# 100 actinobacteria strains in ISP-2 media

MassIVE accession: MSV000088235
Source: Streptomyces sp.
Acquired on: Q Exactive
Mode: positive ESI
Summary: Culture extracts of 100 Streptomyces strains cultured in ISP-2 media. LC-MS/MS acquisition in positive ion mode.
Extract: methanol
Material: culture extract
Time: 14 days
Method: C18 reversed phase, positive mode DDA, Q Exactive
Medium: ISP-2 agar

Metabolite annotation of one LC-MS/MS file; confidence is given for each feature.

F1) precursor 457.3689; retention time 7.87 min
109.102; 100 = C8H13+ / 113.096; 28 = C7H13O+ / 121.101; 22 = C9H13+ / 123.042; 44 / 127.112; 67 = C8H15O+ / 137.058; 27 / 147.117; 47 = C11H15+ / 149.133; 24 = C11H17+ / 161.133; 26 = C12H17+ / 457.369; 53 = precursor
-> Ion formula C30H49O3+; adduct and structure open.

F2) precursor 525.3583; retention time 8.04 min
107.086; 38 = C8H11+ / 109.101; 39 = C8H13+ / 121.101; 51 = C9H13+ / 123.117; 43 = C9H15+ / 133.086; 100 / 133.101; 58 = C10H13+ / 173.133; 74 = C13H17+ / 179.107; 79 = C11H15O2+ / 189.128; 46 = C13H17O+ / 227.143; 47 = C16H19O+
-> Tentative composition C33H49O5+.

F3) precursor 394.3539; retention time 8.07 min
107.071; 5 = C4H11O3+ / 133.086; 46 / 151.097; 7 = C6H15O4+ / 177.113; 10 / 195.123; 100 = C8H19O5+ / 196.127; 4
-> Ion C21H48NO5+, likely [M+NH4]+ of C21H44O5; structure open. Likely class: Organooxygen compounds.
Ranked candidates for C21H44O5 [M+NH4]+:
- 2-[2-[2-(2-tridecoxyethoxy)ethoxy]ethoxy]ethanol, CCCCCCCCCCCCCOCCOCCOCCOCCO (43%)
- 2-[2-[2-(2-tridecan-7-yloxyethoxy)ethoxy]ethoxy]ethanol, CCCCCCC(CCCCCC)OCCOCCOCCOCCO (3%)
- CCCCCCCCCCCC(C)OCCOCCOCCOCCO (in silico) (3%)
- not listed (51%)

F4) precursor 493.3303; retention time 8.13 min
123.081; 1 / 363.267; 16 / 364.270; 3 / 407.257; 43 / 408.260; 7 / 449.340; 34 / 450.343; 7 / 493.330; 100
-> Not annotated.

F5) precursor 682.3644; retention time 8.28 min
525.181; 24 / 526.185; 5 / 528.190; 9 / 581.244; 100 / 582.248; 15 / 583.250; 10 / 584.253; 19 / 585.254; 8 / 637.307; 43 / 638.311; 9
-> Unknown.

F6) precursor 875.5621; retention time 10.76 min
226.952; 12 / 265.009; 3 / 283.020; 100 = C6H13NaO9P+ / 284.023; 4 / 593.552; 16 = C38H73O4+ / 594.556; 3
-> Ion C44H85NaO13P+, likely [M+Na]+ of C44H85O13P; structure open. Likely class: Glycerophospholipids.
